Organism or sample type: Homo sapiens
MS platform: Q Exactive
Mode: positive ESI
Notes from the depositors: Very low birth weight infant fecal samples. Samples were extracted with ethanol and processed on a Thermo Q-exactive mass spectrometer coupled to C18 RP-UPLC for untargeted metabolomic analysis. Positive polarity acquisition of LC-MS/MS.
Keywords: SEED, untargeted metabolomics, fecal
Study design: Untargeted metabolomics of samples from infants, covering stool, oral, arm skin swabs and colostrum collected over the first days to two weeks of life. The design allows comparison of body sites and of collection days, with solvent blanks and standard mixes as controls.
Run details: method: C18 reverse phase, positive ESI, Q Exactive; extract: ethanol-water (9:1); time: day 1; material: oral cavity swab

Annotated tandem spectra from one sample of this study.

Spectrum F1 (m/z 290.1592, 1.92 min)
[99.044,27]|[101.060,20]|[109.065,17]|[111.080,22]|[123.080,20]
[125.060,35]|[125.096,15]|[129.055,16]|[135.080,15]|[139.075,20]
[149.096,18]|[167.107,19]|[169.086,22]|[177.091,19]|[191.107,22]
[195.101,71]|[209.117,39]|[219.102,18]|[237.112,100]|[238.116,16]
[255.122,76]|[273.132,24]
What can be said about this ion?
Composition C13H24NO6+; not identified further. (p = 1.00).
Peaks:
- 99.044 C5H7O2+
- 101.060 C5H9O2+
- 109.065 C7H9O+
- 111.080 C7H11O+
- 125.060 C7H9O2+
- 129.055 C6H9O3+
- 139.075 C8H11O2+
- 167.107 C10H15O2+
- 169.086 C9H13O3+
- 177.091 C11H13O2+
- 191.107 C12H15O2+ (CH9NO4 lost)
- 195.101 C11H15O3+ (C2H9NO3 lost)
- 209.117 C12H17O3+ (CH7NO3 lost)
- 219.102 C13H15O3+ (H9NO3 lost)
- 237.112 C13H17O4+ (2 H2O + NH3 lost)
- 255.122 C13H19O5+ (H2O + NH3 lost)

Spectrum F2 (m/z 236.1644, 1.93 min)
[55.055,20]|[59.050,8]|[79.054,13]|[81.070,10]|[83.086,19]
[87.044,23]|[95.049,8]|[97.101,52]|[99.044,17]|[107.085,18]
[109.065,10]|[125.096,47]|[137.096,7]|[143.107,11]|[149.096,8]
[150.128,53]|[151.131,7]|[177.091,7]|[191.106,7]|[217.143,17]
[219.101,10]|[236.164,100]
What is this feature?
Composition C14H22NO2+; not identified further. (p = 0.99).
Peaks:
- 55.055 C4H7+
- 59.050 C3H7O+
- 79.054 C6H7+
- 81.070 C6H9+
- 83.086 C6H11+
- 87.044 C4H7O2+
- 95.049 C6H7O+
- 97.101 C7H13+
- 99.044 C5H7O2+
- 107.085 C8H11+
- 109.065 C7H9O+
- 137.096 C9H13O+ (C5H9NO lost)
- 143.107 C8H15O2+ (C6H7N lost)
- 150.128 C10H16N+ (C4H6O2 lost)
- 177.091 C11H13O2+ (C3H9N lost)
- 191.106 C12H15O2+ (C2H7N lost)
- 236.164 C14H22NO2+ (precursor)

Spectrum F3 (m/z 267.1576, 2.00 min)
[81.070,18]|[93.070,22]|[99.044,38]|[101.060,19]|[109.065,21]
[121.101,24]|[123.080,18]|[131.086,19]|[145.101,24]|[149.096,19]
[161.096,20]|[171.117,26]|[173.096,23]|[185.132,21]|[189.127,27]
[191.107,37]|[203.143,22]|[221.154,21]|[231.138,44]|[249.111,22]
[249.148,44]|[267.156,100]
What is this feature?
Unknown.

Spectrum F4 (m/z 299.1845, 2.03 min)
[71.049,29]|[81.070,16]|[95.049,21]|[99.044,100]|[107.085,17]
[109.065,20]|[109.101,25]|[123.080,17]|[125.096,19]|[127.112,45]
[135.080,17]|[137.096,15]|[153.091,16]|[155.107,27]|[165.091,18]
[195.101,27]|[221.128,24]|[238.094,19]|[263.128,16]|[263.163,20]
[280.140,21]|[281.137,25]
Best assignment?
Composition C16H27O5+; not identified further. Another ion of the same compound would help confirm this. (p = 0.93).
Peaks:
- 71.049 C4H7O+
- 81.070 C6H9+
- 95.049 C6H7O+
- 99.044 C5H7O2+
- 107.085 C8H11+
- 109.065 C7H9O+
- 109.101 C8H13+
- 127.112 C8H15O+
- 137.096 C9H13O+
- 153.091 C9H13O2+
- 155.107 C9H15O2+
- 165.091 C10H13O2+
- 195.101 C11H15O3+
- 263.163 C16H23O3+ (2 H2O lost)

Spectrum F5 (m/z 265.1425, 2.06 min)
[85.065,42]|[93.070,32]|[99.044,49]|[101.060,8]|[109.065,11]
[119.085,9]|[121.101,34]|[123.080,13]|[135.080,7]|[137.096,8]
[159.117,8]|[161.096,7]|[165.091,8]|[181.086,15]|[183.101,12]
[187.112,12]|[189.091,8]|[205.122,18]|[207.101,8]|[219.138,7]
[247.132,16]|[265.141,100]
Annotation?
No confident match or formula.

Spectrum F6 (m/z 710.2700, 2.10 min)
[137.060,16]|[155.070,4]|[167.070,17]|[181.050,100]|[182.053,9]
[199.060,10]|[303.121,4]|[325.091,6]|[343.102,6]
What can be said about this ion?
Likely formula C33H40O16 ([M+NH4]+, ion C33H44NO16+). Likely class: Tannins. (p = 0.99).
Peaks:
- 137.060 C8H9O2+
- 155.070 C8H11O3+
- 167.070 C9H11O3+
- 181.050 C9H9O4+
- 199.060 C9H11O5+
- 303.121 C17H19O5+
- 325.091 C15H17O8+
- 343.102 C15H19O9+

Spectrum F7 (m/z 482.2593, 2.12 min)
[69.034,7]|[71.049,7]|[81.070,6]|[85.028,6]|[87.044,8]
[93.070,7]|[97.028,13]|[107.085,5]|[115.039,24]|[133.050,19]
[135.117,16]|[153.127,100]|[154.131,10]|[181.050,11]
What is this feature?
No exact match. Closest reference: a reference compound, CC(O)C=CC1C(C)CC(OC2OC(COC3OCC(O)(CO)C3O)C(O)C(O)C2O)CC1(C)C ([M+NH4]+ 524.3065), shifted by -42.0470 (-C3H6). Ion C21H40NO11+, neutral C21H36O11. Treat the relationship as a lead only.
Peaks:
- 69.034 C4H5O+
- 81.070 C6H9+
- 85.028 C4H5O2+
- 87.044 C4H7O2+
- 93.070 C7H9+
- 97.028 C5H5O2+
- 107.085 C8H11+
- 115.039 C5H7O3+
- 133.050 C5H9O4+
- 135.117 C10H15+
- 153.127 C10H17O+

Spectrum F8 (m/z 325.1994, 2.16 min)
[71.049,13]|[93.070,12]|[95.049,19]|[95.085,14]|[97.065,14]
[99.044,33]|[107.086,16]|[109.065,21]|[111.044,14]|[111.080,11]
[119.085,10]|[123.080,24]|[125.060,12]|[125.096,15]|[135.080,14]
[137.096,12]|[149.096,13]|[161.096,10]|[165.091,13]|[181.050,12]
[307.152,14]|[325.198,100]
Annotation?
No confident match or formula.

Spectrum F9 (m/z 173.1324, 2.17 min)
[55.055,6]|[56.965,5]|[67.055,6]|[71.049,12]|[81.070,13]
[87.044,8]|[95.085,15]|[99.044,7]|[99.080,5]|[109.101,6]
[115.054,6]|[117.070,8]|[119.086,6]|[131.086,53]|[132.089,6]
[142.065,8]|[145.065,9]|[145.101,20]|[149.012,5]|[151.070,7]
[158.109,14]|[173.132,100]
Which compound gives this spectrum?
Composition C13H17+; not identified further. (p = 1.00).
Peaks:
- 55.055 C4H7+
- 67.055 C5H7+
- 81.070 C6H9+ (C7H8 lost)
- 95.085 C7H11+ (C6H6 lost)
- 109.101 C8H13+ (C5H4 lost)
- 115.054 C9H7+ (C4H10 lost)
- 117.070 C9H9+ (C4H8 lost)
- 119.086 C9H11+ (C4H6 lost)
- 131.086 C10H11+ (C3H6 lost)
- 145.101 C11H13+ (C2H4 lost)
- 158.109 C12H14+•
- 173.132 C13H17+ (precursor)

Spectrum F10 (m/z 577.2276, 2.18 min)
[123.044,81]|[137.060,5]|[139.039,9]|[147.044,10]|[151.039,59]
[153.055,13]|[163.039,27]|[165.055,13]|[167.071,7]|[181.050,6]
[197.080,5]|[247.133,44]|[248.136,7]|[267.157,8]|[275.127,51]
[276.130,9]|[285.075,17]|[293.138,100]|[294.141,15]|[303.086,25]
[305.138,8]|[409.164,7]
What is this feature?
Composition C29H37O12+; not identified further. (p = 0.94).
Peaks:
- 123.044 C7H7O2+
- 137.060 C8H9O2+
- 139.039 C7H7O3+
- 147.044 C9H7O2+
- 151.039 C8H7O3+
- 153.055 C8H9O3+
- 163.039 C9H7O3+
- 165.055 C9H9O3+
- 167.071 C9H11O3+
- 181.050 C9H9O4+
- 197.080 C10H13O4+
- 247.133 C15H19O3+
- 275.127 C16H19O4+
- 285.075 C16H13O5+
- 293.138 C16H21O5+
- 303.086 C16H15O6+
- 305.138 C17H21O5+
- 409.164 C24H25O6+

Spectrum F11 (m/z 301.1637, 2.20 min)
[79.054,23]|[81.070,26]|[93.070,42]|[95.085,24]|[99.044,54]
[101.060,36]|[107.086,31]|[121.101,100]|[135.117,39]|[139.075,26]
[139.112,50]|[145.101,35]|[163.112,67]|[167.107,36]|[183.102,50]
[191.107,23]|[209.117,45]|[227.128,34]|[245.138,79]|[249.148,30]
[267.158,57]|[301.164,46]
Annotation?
Composition C15H25O6+; not identified further. (p = 0.99).
Peaks:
- 79.054 C6H7+
- 81.070 C6H9+
- 93.070 C7H9+
- 95.085 C7H11+
- 99.044 C5H7O2+
- 101.060 C5H9O2+
- 107.086 C8H11+
- 135.117 C10H15+
- 139.075 C8H11O2+
- 139.112 C9H15O+
- 145.101 C11H13+
- 163.112 C11H15O+
- 167.107 C10H15O2+
- 183.102 C10H15O3+
- 191.107 C12H15O2+
- 209.117 C12H17O3+ (C3H8O3 lost)
- 227.128 C12H19O4+ (C3H6O2 lost)
- 245.138 C12H21O5+ (C3H4O lost)
- 301.164 C15H25O6+ (precursor)

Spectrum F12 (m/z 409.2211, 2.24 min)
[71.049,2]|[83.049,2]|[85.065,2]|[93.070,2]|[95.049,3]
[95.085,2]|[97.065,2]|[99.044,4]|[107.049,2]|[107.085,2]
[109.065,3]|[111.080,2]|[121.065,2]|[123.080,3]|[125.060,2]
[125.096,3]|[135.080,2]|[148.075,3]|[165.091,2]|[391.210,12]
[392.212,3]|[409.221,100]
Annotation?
Ion formula probably C22H33O7+. (p = 0.58).
Structure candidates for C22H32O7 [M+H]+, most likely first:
- 0.20 COC(=O)CCC=CC1C=CCC2(CCC3(OC4CC(CO)OC4CC3C)O2)O1
- 0.06 C=C(C)C(=O)OC1C2OC3(CCCCC3)OC2COC12COC1(CCCCC1)O2
- 0.05 COC(=O)CCC=CC1CC=CC2(CCC3(OC4CC(CO)OC4CC3C)O2)O1
- 0.69 other
Peaks:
- 71.049 C4H7O+
- 83.049 C5H7O+
- 85.065 C5H9O+
- 93.070 C7H9+
- 95.049 C6H7O+
- 95.085 C7H11+
- 97.065 C6H9O+
- 99.044 C5H7O2+
- 107.049 C7H7O+
- 107.085 C8H11+
- 109.065 C7H9O+
- 111.080 C7H11O+
- 121.065 C8H9O+
- 125.060 C7H9O2+
- 165.091 C10H13O2+
- 391.210 C22H31O6+ (H2O lost)
- 409.221 C22H33O7+ (precursor)

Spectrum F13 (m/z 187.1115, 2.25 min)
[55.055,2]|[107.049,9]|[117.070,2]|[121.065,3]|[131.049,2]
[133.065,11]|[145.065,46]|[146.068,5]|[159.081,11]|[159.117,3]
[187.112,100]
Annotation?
Composition C13H15O+; not identified further. (p = 0.93).
Peaks:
- 55.055 C4H7+
- 107.049 C7H7O+ (C6H8 lost)
- 117.070 C9H9+ (C4H6O lost)
- 121.065 C8H9O+ (C5H6 lost)
- 131.049 C9H7O+ (C4H8 lost)
- 133.065 C9H9O+ (C4H6 lost)
- 145.065 C10H9O+ (C3H6 lost)
- 159.081 C11H11O+ (C2H4 lost)
- 159.117 C12H15+ (CO lost)
- 187.112 C13H15O+ (precursor)

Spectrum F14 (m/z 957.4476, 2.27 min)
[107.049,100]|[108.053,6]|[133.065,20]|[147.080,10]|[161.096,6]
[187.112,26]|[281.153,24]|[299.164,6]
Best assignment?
Composition C50H69O18+; not identified further. (p = 0.93).
Structure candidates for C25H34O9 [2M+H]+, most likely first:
- 0.30 OCC1OC(OC(CCc2ccc(O)cc2)CC(O)CCc2ccc(O)cc2)C(O)C(O)C1O
- 0.70 other
Peaks:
- 107.049 C7H7O+
- 133.065 C9H9O+
- 147.080 C10H11O+
- 161.096 C11H13O+
- 187.112 C13H15O+
- 281.153 C19H21O2+
- 299.164 C19H23O3+

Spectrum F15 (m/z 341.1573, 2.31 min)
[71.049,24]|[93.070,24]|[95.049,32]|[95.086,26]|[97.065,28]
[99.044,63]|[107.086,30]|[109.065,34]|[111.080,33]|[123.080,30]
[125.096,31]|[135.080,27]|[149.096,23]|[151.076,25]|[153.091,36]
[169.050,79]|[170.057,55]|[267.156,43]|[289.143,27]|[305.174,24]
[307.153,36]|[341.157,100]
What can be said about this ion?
Composition C15H26NaO7+; not identified further. Another ion of the same compound would help confirm this. (p = 0.95).
Peaks:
- 71.049 C4H7O+
- 93.070 C7H9+
- 95.049 C6H7O+
- 95.086 C7H11+
- 97.065 C6H9O+
- 99.044 C5H7O2+
- 107.086 C8H11+
- 109.065 C7H9O+
- 111.080 C7H11O+
- 151.076 C9H11O2+
- 153.091 C9H13O2+
- 169.050 C8H9O4+
- 170.057 C8H10O4+•
- 267.156 C13H24NaO4+ (C2H2O3 lost)
- 341.157 C15H26NaO7+ (precursor)

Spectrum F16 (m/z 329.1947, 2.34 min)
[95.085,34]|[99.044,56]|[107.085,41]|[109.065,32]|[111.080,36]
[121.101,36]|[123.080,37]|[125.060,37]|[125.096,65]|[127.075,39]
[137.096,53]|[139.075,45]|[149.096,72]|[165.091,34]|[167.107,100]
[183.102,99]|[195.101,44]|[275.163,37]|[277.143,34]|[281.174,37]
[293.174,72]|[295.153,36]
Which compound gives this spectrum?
Ion formula probably C17H29O6+. Another ion of the same compound would help confirm this. (p = 0.84).
Peaks:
- 95.085 C7H11+
- 99.044 C5H7O2+
- 107.085 C8H11+
- 109.065 C7H9O+
- 111.080 C7H11O+
- 125.060 C7H9O2+
- 127.075 C7H11O2+
- 137.096 C9H13O+
- 139.075 C8H11O2+
- 165.091 C10H13O2+
- 167.107 C10H15O2+
- 183.102 C10H15O3+
- 195.101 C11H15O3+
- 275.163 C17H23O3+ (3 H2O lost)
- 277.143 C16H21O4+ (CH8O2 lost)
- 281.174 C16H25O4+ (CH4O2 lost)
- 293.174 C17H25O4+ (2 H2O lost)
- 295.153 C16H23O5+ (CH6O lost)

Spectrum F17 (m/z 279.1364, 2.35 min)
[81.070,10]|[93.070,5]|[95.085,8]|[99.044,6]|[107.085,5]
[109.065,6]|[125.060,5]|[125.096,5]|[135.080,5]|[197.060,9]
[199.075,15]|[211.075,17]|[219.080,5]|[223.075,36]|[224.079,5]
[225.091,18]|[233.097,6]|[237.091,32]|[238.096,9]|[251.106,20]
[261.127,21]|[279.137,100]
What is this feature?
Composition C19H19O2+; not identified further. (p = 1.00).
Peaks:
- 81.070 C6H9+
- 93.070 C7H9+
- 95.085 C7H11+
- 99.044 C5H7O2+
- 107.085 C8H11+
- 109.065 C7H9O+
- 125.060 C7H9O2+
- 197.060 C13H9O2+ (C6H10 lost)
- 199.075 C13H11O2+ (C6H8 lost)
- 211.075 C14H11O2+ (C5H8 lost)
- 219.080 C16H11O+ (C3H8O lost)
- 223.075 C15H11O2+ (C4H8 lost)
- 225.091 C15H13O2+ (C4H6 lost)
- 233.097 C17H13O+ (C2H6O lost)
- 237.091 C16H13O2+ (C3H6 lost)
- 251.106 C17H15O2+ (C2H4 lost)
- 261.127 C19H17O+ (H2O lost)
- 279.137 C19H19O2+ (precursor)

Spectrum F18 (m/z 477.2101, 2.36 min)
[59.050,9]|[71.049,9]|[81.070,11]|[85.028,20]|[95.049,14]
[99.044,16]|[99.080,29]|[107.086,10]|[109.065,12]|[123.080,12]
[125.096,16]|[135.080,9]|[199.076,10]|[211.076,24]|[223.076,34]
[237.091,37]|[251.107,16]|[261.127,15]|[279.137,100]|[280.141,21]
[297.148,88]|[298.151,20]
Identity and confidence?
Likely formula C25H32O9 ([M+H]+, ion C25H33O9+). (p = 0.95).
Peaks:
- 59.050 C3H7O+
- 71.049 C4H7O+
- 81.070 C6H9+
- 85.028 C4H5O2+
- 95.049 C6H7O+
- 99.044 C5H7O2+
- 99.080 C6H11O+
- 107.086 C8H11+
- 109.065 C7H9O+
- 199.076 C13H11O2+
- 211.076 C14H11O2+
- 223.076 C15H11O2+
- 237.091 C16H13O2+
- 251.107 C17H15O2+
- 261.127 C19H17O+
- 279.137 C19H19O2+
- 297.148 C19H21O3+

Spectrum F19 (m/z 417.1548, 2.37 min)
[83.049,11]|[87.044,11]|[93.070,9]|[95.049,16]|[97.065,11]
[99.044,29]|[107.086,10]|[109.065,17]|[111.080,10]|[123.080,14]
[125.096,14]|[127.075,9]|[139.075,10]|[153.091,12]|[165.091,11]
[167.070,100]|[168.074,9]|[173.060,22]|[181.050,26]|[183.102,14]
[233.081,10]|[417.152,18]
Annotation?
Composition C22H25O8+; not identified further. (p = 0.97).
Peaks:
- 83.049 C5H7O+
- 87.044 C4H7O2+
- 93.070 C7H9+
- 95.049 C6H7O+
- 97.065 C6H9O+
- 99.044 C5H7O2+
- 107.086 C8H11+
- 109.065 C7H9O+
- 111.080 C7H11O+
- 127.075 C7H11O2+
- 139.075 C8H11O2+
- 153.091 C9H13O2+
- 165.091 C10H13O2+
- 167.070 C9H11O3+
- 173.060 C11H9O2+
- 181.050 C9H9O4+
- 183.102 C10H15O3+
- 233.081 C13H13O4+
- 417.152 C22H25O8+ (precursor)

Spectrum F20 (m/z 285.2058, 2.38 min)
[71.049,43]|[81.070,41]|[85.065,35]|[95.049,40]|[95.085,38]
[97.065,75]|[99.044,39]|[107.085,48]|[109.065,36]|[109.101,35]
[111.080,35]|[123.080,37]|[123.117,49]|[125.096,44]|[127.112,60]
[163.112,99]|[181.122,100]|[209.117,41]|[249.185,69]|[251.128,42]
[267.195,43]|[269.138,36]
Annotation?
Composition C16H29O4+; not identified further. (p = 0.93).
Peaks:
- 71.049 C4H7O+
- 81.070 C6H9+
- 85.065 C5H9O+
- 95.049 C6H7O+
- 95.085 C7H11+
- 97.065 C6H9O+
- 99.044 C5H7O2+
- 107.085 C8H11+
- 109.065 C7H9O+
- 109.101 C8H13+
- 111.080 C7H11O+
- 123.117 C9H15+
- 127.112 C8H15O+
- 181.122 C11H17O2+
- 249.185 C16H25O2+ (2 H2O lost)
- 267.195 C16H27O3+ (H2O lost)
